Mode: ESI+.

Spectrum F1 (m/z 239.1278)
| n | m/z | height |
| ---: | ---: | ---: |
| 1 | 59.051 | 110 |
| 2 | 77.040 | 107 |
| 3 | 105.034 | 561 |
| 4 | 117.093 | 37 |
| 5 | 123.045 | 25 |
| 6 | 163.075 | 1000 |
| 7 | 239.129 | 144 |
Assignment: Likely formula C13H18O4 ([M+H]+, ion C13H19O4+). Eluted at 33 s.
Peak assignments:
  105.034 = C7H5O+
  163.075 = C10H11O2+ loss of C3H8O2
  239.129 = C13H19O4+ (precursor)
Ranked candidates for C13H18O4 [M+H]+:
  1-(2-hydroxypropoxy)propan-2-yl benzoate, CC(O)COCC(C)OC(=O)c1ccccc1, p=30%
  3-(3-hydroxypropoxy)propyl benzoate, O=C(OCCCOCCCO)c1ccccc1, p=12%
  2-(2-hydroxypropoxy)propyl benzoate, CC(O)COC(C)COC(=O)c1ccccc1, p=6%
  1-(1-hydroxypropan-2-yloxy)propan-2-yl benzoate, CC(CO)OCC(C)OC(=O)c1ccccc1, p=6%
  2-(1-hydroxypropan-2-yloxy)propyl benzoate, CC(CO)OC(C)COC(=O)c1ccccc1, p=3%
  other, p=43%

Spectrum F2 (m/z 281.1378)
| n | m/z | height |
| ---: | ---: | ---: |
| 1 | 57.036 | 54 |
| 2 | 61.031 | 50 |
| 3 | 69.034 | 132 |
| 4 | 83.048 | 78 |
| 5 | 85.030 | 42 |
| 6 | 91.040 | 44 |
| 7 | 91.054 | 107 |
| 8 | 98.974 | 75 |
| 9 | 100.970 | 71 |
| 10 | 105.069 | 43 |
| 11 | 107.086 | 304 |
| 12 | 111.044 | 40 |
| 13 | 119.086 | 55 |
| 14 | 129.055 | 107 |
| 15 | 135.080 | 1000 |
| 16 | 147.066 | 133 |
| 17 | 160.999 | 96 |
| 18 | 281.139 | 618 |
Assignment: Composition C15H21O5+; not identified further. Eluted at 41 s.
Peak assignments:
  69.034 = C4H5O+
  91.040 = C3H7O3+
  91.054 = C7H7+
  107.086 = C8H11+
  111.044 = C6H7O2+
  119.086 = C9H11+
  129.055 = C6H9O3+
  135.080 = C9H11O+
  147.066 = C6H11O4+
  281.139 = C15H21O5+ (precursor)
Ranked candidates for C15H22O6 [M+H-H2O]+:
  Cc1ccc(C2OC(CO)C(O)C(C(O)CO)O2)cc1C, p=27%
  Cc1ccc(C2OCC(O)C(C(O)C(O)CO)O2)cc1C, p=9%
  Cc1ccc(C2OCC(O)C(C(O)C(O)CO)O2)c(C)c1, p=7%
  other, p=57%

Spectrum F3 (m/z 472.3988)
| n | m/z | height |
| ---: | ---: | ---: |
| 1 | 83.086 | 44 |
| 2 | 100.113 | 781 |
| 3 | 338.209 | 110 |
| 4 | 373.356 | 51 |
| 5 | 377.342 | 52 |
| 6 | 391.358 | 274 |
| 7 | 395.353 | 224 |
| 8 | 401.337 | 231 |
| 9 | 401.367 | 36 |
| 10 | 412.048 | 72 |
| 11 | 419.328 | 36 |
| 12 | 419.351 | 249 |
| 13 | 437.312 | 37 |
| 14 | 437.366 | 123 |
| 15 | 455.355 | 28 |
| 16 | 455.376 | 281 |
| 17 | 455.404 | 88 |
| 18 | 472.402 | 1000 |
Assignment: Composition C27H54NO5+; not identified further. Eluted at 78 s.
Peak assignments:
  83.086 = C6H11+
  377.342 = C25H45O2+ loss of C2H9NO3
  391.358 = C26H47O2+ loss of CH7NO3
  395.353 = C25H47O3+ loss of C2H7NO2
  419.351 = C27H47O3+ loss of 2 H2O + NH3
  437.366 = C27H49O4+ loss of H2O + NH3
  455.376 = C27H51O5+ loss of NH3
  472.402 = C27H54NO5+ (precursor)

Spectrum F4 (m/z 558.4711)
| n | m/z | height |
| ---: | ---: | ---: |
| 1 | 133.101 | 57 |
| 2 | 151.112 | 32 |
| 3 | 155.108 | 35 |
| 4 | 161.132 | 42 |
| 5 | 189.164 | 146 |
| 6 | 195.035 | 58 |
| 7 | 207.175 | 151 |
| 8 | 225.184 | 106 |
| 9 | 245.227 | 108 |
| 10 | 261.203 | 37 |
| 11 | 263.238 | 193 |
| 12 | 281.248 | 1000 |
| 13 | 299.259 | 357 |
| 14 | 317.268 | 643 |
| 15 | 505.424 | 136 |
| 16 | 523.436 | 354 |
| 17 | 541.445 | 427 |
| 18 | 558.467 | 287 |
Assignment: Ion formula probably C32H64NO6+. Eluted at 111 s.
Peak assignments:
  133.101 = C10H13+
  161.132 = C12H17+
  189.164 = C14H21+
  207.175 = C14H23O+
  225.184 = C14H25O2+
  245.227 = C18H29+
  263.238 = C18H31O+
  281.248 = C18H33O2+
  299.259 = C18H35O3+
  317.268 = C18H37O4+
  505.424 = C32H57O4+ loss of 2 H2O + NH3
  523.436 = C32H59O5+ loss of H2O + NH3
  541.445 = C32H61O6+ loss of NH3

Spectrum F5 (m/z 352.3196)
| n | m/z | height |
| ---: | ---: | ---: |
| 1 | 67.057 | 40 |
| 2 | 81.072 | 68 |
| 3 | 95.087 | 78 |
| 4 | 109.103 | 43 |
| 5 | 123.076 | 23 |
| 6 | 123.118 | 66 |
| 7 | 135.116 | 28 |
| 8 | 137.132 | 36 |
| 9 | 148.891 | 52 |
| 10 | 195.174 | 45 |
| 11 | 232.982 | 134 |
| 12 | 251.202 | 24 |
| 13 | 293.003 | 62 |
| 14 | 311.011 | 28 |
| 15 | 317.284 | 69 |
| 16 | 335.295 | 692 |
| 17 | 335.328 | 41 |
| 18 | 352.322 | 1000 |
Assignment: Composition C22H42NO2+; not identified further. Eluted at 128 s.
Peak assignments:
  95.087 = C7H11+
  195.174 = C13H23O+
  317.284 = C22H37O+ loss of H2O + NH3
  335.295 = C22H39O2+ loss of NH3
  352.322 = C22H42NO2+ (precursor)

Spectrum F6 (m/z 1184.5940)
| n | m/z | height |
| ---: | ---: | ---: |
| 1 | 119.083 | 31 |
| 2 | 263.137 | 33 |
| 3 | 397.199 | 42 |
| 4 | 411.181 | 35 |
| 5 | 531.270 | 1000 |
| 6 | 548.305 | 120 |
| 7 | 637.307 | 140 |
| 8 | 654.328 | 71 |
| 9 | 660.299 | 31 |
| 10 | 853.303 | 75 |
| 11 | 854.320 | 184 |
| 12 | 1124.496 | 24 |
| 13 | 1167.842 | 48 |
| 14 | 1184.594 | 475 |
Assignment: Unknown. Eluted at 166 s.

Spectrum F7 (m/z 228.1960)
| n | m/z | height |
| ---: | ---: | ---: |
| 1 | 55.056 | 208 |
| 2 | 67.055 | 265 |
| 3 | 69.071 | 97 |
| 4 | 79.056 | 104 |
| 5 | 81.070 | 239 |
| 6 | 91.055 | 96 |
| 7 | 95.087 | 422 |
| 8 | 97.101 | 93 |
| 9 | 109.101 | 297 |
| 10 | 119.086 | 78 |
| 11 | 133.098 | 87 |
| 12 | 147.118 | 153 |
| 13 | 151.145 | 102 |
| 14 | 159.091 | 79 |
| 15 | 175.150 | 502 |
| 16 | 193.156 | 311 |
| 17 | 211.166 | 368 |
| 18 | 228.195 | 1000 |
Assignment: Composition C13H26NO2+; not identified further. Likely class: Fatty Acyls. Eluted at 190 s.
Peak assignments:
  67.055 = C5H7+
  69.071 = C5H9+
  81.070 = C6H9+
  91.055 = C7H7+
  95.087 = C7H11+
  97.101 = C7H13+
  109.101 = C8H13+
  119.086 = C9H11+
  147.118 = C11H15+ loss of C2H11NO2
  175.150 = C13H19+ loss of 2 H2O + NH3
  228.195 = C13H26NO2+ (precursor)

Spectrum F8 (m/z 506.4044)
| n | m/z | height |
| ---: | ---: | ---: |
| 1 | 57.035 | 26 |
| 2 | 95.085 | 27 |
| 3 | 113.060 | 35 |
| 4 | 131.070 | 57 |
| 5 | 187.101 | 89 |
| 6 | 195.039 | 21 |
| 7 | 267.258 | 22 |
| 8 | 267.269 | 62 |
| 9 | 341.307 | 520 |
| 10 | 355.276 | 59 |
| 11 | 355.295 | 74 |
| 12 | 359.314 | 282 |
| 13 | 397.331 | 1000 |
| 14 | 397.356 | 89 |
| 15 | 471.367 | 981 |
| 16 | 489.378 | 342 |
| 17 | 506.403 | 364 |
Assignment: Likely formula C27H52O7 ([M+NH4]+, ion C27H56NO7+). Eluted at 221 s.
Peak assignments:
  131.070 = C6H11O3+
  267.269 = C18H35O+
  341.307 = C21H41O3+
  359.314 = C21H43O4+
  397.331 = C24H45O4+
  471.367 = C27H51O6+ loss of H2O + NH3
  489.378 = C27H53O7+ loss of NH3
  506.403 = C27H56NO7+ (precursor)

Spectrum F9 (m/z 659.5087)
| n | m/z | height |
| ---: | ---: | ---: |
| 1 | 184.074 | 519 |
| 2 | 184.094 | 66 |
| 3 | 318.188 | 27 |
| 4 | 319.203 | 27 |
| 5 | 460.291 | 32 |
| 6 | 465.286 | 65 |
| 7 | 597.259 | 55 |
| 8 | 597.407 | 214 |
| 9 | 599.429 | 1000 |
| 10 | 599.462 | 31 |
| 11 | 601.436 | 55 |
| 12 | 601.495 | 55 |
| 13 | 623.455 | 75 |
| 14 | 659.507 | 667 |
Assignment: Level 3: SM 31:2;O2 | C36H71N2O6P | [M+H]+. Eluted at 255 s.
Peak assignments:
  184.074 = C5H15NO4P+
  599.429 = C33H62NO6P+•
  601.495 = C35H70O5P+ loss of CH2N2O
  659.507 = C36H72N2O6P+ (precursor)

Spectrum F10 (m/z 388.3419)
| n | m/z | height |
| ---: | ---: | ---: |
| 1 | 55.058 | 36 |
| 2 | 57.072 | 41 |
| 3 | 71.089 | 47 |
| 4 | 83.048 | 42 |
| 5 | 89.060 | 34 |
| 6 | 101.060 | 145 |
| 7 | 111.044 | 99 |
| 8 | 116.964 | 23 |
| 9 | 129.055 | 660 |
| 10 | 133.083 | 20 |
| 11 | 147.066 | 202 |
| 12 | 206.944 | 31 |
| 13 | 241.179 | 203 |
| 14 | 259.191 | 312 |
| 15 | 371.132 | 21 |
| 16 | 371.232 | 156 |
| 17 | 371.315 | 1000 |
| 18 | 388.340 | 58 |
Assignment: Composition C22H46NO4+; not identified further. Likely class: Fatty Acyls. Eluted at 259 s.
Peak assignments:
  101.060 = C5H9O2+
  111.044 = C6H7O2+
  129.055 = C6H9O3+
  147.066 = C6H11O4+
  259.191 = C14H27O4+
  371.315 = C22H43O4+ loss of NH3
  388.340 = C22H46NO4+ (precursor)

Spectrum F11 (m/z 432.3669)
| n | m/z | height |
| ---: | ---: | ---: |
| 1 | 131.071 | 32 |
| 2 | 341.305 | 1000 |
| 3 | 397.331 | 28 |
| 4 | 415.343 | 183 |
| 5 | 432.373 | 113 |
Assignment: Likely formula C24H46O5 ([M+NH4]+, ion C24H50NO5+). Eluted at 264 s.
Peak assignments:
  341.305 = C21H41O3+ loss of C3H9NO2
  415.343 = C24H47O5+ loss of NH3
  432.373 = C24H50NO5+ (precursor)

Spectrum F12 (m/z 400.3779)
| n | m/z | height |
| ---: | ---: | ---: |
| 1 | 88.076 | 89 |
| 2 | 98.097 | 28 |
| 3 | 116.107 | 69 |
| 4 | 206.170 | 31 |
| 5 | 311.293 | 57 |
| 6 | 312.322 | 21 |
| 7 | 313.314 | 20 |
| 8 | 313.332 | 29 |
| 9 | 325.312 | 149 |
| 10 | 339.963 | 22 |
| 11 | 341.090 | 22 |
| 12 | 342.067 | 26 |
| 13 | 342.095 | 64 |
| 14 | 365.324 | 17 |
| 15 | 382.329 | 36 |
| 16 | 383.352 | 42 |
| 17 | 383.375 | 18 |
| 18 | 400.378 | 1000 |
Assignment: Composition C24H50NO3+; not identified further. Eluted at 269 s.
Peak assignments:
  88.076 = C4H10NO+
  98.097 = C6H12N+
  116.107 = C6H14NO+
  311.293 = C20H39O2+ loss of C4H11NO
  325.312 = C21H41O2+ loss of C3H9NO
  383.352 = C24H47O3+ loss of NH3
  400.378 = C24H50NO3+ (precursor)

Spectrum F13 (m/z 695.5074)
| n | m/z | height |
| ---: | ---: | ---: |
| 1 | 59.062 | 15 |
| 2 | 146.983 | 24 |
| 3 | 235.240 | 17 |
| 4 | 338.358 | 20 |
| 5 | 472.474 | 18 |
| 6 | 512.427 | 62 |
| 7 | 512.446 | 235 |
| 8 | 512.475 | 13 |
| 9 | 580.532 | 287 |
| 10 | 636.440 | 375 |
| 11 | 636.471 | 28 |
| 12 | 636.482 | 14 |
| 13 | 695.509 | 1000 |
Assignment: [M+Na]+ of SM 32:2;O2, C37H73N2O6P. Eluted at 278 s.
Peak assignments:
  146.983 = C2H5NaO4P+
  472.474 = C29H62NO3+
  636.440 = C34H64NNaO6P+ loss of C3H9N
  636.471 = C35H68NNaO5P+ loss of C2H5NO
  695.509 = C37H73N2NaO6P+ (precursor)

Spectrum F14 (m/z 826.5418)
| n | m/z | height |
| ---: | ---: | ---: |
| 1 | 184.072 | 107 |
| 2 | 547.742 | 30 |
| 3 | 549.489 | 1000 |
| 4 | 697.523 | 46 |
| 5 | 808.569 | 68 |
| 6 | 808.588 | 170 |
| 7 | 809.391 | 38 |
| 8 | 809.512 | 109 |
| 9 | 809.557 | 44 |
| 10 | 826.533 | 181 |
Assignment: Level 3: PI 32:1 | C41H77O13P | [M+NH4]+. Sum composition; the individual chains are not resolved. Eluted at 309 s.
Peak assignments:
  549.489 = C35H65O4+
  697.523 = C40H73O9+

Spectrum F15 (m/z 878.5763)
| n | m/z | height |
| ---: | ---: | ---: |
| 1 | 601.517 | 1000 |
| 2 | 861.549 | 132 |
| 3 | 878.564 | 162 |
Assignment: Likely formula C45H81O13P ([M+NH4]+, ion C45H85NO13P+). Eluted at 329 s.
Peak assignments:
  601.517 = C39H69O4+
  861.549 = C45H82O13P+ loss of NH3

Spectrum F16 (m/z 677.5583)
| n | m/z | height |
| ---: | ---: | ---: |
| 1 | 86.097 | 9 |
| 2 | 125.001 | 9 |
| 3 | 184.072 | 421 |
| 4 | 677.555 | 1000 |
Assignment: sphingomyelin; SM 32:0;O2; C37H77N2O6P; [M+H]+. Eluted at 330 s.

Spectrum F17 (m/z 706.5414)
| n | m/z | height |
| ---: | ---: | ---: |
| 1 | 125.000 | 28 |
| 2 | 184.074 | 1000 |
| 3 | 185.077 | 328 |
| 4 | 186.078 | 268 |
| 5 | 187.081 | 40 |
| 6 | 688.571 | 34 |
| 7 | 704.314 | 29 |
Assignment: Lipid: PC 30:0 (C38H76NO8P, [M+H]+). Sum composition; the individual chains are not resolved. Eluted at 356 s.
Peak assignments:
  184.074 = C5H15NO4P+

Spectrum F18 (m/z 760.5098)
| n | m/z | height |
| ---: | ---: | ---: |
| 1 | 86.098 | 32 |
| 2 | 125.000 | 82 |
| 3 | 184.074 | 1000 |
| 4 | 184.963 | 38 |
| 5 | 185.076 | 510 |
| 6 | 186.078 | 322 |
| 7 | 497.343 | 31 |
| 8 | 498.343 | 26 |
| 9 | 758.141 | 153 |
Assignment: [M+H]+ of PS 34:2, C40H74NO10P. Eluted at 378 s.
Peak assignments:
  125.000 = C2H6O4P+
  184.074 = C5H15NO4P+

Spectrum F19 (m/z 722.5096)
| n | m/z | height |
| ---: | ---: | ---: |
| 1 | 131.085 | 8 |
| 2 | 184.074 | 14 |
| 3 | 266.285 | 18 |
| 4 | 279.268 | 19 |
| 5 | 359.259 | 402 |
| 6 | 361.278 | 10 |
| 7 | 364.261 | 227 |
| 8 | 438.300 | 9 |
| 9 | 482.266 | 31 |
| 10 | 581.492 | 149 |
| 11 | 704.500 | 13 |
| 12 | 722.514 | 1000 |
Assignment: Likely formula C41H72NO7P ([M+H]+, ion C41H73NO7P+). Eluted at 384 s.
Peak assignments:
  266.285 = C18H36N+
  279.268 = C19H35O+
  359.259 = C23H35O3+
  364.261 = C18H39NO4P+
  482.266 = C25H41NO6P+
  722.514 = C41H73NO7P+ (precursor)

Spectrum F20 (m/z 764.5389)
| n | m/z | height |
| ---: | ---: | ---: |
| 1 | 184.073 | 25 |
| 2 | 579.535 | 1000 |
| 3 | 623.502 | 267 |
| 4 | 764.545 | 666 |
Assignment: [M+H]+ of PS 34:0, C40H78NO10P (rule-based lipid annotation). Eluted at 384 s.
Peak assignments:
  579.535 = C37H71O4+
  623.502 = C34H72O7P+
  764.545 = C40H79NO10P+ (precursor)

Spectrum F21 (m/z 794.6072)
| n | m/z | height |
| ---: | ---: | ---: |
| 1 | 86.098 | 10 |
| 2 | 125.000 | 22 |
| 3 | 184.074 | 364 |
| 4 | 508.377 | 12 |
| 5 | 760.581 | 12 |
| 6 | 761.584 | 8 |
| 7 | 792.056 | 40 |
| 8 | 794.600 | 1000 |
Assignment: Level 3: PC O-38:5 | C46H84NO7P | [M+H]+. Eluted at 404 s.
Peak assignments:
  125.000 = C2H6O4P+
  184.074 = C5H15NO4P+
  794.600 = C46H85NO7P+ (precursor)

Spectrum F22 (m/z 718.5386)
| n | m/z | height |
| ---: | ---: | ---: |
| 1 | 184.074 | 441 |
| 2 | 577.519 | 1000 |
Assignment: Composition C39H77NO8P+; not identified further. Eluted at 414 s.
Peak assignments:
  184.074 = C5H15NO4P+
  577.519 = C37H69O4+

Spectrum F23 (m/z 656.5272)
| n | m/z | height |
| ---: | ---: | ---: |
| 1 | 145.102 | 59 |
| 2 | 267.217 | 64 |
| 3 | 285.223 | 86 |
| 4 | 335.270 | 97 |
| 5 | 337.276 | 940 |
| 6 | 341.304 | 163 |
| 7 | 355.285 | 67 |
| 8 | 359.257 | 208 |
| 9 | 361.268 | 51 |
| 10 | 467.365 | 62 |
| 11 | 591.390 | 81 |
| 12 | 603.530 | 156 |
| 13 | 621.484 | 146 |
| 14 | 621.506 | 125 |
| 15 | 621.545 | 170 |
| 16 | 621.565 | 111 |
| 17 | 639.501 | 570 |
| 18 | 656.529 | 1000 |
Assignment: DG 18:2_20:5, C41H66O5, [M+NH4]+; diacylglycerol by its class-specific fragments. Eluted at 416 s.
Peak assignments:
  145.102 = C11H13+
  285.223 = C20H29O+
  337.276 = C21H37O3+
  341.304 = C21H41O3+
  355.285 = C21H39O4+
  359.257 = C23H35O3+
  639.501 = C41H67O5+ loss of NH3
  656.529 = C41H70NO5+ (precursor)

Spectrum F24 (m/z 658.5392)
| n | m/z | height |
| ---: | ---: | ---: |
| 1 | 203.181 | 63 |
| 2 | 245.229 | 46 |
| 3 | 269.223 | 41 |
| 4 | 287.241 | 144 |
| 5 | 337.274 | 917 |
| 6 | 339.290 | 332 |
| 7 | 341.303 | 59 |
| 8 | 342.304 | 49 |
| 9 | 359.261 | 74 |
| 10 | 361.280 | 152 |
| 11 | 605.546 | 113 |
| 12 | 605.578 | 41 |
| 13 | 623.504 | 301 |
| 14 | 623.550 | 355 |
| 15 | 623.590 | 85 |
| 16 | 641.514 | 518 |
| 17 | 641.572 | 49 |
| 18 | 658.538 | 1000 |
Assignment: Level 3: DG 38:6 | C41H68O5 | [M+NH4]+. Eluted at 439 s.
Peak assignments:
  203.181 = C15H23+
  337.274 = C21H37O3+
  339.290 = C21H39O3+
  359.261 = C23H35O3+
  623.504 = C41H67O4+ loss of H2O + NH3
  641.514 = C41H69O5+ loss of NH3
  658.538 = C41H72NO5+ (precursor)

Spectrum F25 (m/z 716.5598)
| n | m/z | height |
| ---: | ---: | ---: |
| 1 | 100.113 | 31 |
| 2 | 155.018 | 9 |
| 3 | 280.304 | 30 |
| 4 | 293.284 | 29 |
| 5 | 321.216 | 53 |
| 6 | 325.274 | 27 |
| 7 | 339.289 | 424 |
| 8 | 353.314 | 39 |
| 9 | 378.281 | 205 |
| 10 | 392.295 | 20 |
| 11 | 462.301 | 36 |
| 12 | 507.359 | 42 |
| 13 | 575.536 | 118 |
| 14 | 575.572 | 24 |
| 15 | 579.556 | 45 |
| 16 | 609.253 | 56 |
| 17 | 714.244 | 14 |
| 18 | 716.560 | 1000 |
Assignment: Likely formula C40H78NO7P ([M+H]+, ion C40H79NO7P+). Eluted at 447 s.
Peak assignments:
  100.113 = C6H14N+
  293.284 = C20H37O+
  325.274 = C20H37O3+
  339.289 = C21H39O3+
  378.281 = C26H36NO+
  462.301 = C23H45NO6P+
  716.560 = C40H79NO7P+ (precursor)

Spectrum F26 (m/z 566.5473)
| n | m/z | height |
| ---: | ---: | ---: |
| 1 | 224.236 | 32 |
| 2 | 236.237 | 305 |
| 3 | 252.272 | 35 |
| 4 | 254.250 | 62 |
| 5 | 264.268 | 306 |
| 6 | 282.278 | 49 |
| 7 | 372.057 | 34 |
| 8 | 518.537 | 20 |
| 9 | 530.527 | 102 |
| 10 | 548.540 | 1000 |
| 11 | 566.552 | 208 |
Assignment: ceramide; Cer 36:1;O2; C36H71NO3; [M+H]+. Eluted at 452 s.
Peak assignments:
  236.237 = C16H30N+
  254.250 = C16H32NO+
  264.268 = C18H34N+
  548.540 = C36H70NO2+ loss of H2O
  566.552 = C36H72NO3+ (precursor)

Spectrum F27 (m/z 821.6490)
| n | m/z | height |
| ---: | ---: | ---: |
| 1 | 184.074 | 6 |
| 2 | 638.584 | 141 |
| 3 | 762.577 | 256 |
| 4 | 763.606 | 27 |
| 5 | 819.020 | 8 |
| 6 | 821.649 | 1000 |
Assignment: Likely formula C46H91N2O6P ([M+Na]+, ion C46H91N2NaO6P+). Eluted at 456 s.
Peak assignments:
  762.577 = C43H82NNaO6P+ loss of C3H9N
  763.606 = C43H85N2NaO5P+ loss of C3H6O
  821.649 = C46H91N2NaO6P+ (precursor)

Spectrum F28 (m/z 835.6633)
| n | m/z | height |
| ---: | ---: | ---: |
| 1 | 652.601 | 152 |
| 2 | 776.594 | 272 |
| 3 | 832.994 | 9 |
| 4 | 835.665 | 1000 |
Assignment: [M+Na]+ of SM 42:2;O2, C47H93N2O6P. Eluted at 466 s.
Peak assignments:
  776.594 = C44H84NNaO6P+ loss of C3H9N
  835.665 = C47H93N2NaO6P+ (precursor)

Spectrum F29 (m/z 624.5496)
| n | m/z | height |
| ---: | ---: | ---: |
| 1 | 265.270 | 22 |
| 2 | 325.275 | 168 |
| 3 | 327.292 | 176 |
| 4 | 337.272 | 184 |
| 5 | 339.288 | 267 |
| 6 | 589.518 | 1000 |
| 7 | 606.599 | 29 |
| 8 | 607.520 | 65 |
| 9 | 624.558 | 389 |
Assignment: Likely formula C38H70O5 ([M+NH4]+, ion C38H74NO5+). Eluted at 475 s.
Peak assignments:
  325.275 = C20H37O3+
  327.292 = C20H39O3+
  339.288 = C21H39O3+
  589.518 = C38H69O4+ loss of H2O + NH3
  624.558 = C38H74NO5+ (precursor)

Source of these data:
Source: Homo sapiens
Material: fasted plasma
Clinical group: healthy control
Method: positive mode QTOF
Project: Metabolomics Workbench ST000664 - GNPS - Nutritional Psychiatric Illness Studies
